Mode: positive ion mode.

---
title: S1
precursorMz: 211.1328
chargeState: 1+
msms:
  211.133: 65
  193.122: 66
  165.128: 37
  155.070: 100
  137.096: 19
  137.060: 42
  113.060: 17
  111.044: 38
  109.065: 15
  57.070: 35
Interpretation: Composition C12H19O3+; not identified further. RT = 261 s.
Annotated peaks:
57.070 = C4H9+ (C8H10O3 lost)
109.065 = C7H9O+ (C5H10O2 lost)
111.044 = C6H7O2+ (C6H12O lost)
113.060 = C6H9O2+ (C6H10O lost)
137.060 = C8H9O2+ (C4H10O lost)
137.096 = C9H13O+ (C3H6O2 lost)
155.070 = C8H11O3+ (C4H8 lost)
165.128 = C11H17O+ (CH2O2 lost)
193.122 = C12H17O2+ (H2O lost)
211.133 = C12H19O3+ precursor

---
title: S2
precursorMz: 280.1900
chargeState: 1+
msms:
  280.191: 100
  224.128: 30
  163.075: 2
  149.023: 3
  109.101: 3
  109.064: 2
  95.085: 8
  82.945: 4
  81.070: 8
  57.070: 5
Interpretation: Composition C16H26NO3+; not identified further. RT = 262 s.
Annotated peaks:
57.070 = C4H9+
81.070 = C6H9+ (C10H17NO3 lost)
95.085 = C7H11+ (C9H15NO3 lost)
109.064 = C7H9O+ (C9H17NO2 lost)
109.101 = C8H13+ (C8H13NO3 lost)
149.023 = C8H5O3+ (C8H21N lost)
163.075 = C10H11O2+ (C6H15NO lost)
224.128 = C12H18NO3+ (C4H8 lost)
280.191 = C16H26NO3+ precursor

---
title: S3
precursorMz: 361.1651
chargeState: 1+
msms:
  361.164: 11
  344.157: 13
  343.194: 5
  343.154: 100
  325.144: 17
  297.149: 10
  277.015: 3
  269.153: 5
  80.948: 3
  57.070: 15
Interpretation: Composition C20H25O6+; not identified further. RT = 263 s.
Annotated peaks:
57.070 = C4H9+
269.153 = C18H21O2+ (C2H4O4 lost)
297.149 = C19H21O3+ (CH2O2 + H2O lost)
325.144 = C20H21O4+ (2 H2O lost)
343.154 = C20H23O5+ (H2O lost)
361.164 = C20H25O6+ precursor

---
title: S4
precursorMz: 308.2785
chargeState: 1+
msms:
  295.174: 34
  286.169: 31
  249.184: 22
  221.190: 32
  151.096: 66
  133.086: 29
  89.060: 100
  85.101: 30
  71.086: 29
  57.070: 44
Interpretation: Likely formula C16H34O4 ([M+NH4]+, ion C16H38NO4+). RT = 264 s.
Annotated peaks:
57.070 = C4H9+
71.086 = C5H11+
85.101 = C6H13+
151.096 = C6H15O4+ (C10H23N lost)
Chance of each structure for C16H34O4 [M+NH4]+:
2-[2-(2-decoxyethoxy)ethoxy]ethanol, CCCCCCCCCCOCCOCCOCCO 0.49
2-[2-[2-(8-methylnonoxy)ethoxy]ethoxy]ethanol, CC(C)CCCCCCCOCCOCCOCCO 0.14
2-[2-[2-(3-methylnonoxy)ethoxy]ethoxy]ethanol, CCCCCCC(C)CCOCCOCCOCCO 0.06
2-[2-[2-(7-methylnonoxy)ethoxy]ethoxy]ethanol, CCC(C)CCCCCCOCCOCCOCCO 0.04
something else 0.27

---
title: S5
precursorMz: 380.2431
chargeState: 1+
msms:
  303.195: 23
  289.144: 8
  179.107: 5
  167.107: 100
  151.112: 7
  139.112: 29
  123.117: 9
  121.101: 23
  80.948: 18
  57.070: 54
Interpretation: Likely formula C21H30O5 ([M+NH4]+, ion C21H34NO5+). RT = 264 s.
Annotated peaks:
57.070 = C4H9+
121.101 = C9H13+
123.117 = C9H15+
139.112 = C9H15O+
151.112 = C10H15O+
167.107 = C10H15O2+
179.107 = C11H15O2+
303.195 = C19H27O3+ (C2H7NO2 lost)

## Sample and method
Source given for the study: environmental samples
Instrument: Q Exactive
Preparation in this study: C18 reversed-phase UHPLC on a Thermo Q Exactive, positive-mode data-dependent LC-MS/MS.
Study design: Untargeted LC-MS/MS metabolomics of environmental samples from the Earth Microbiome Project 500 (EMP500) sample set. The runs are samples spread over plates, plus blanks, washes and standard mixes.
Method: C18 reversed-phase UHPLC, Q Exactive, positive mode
Study: EMP 500 Metabolomics
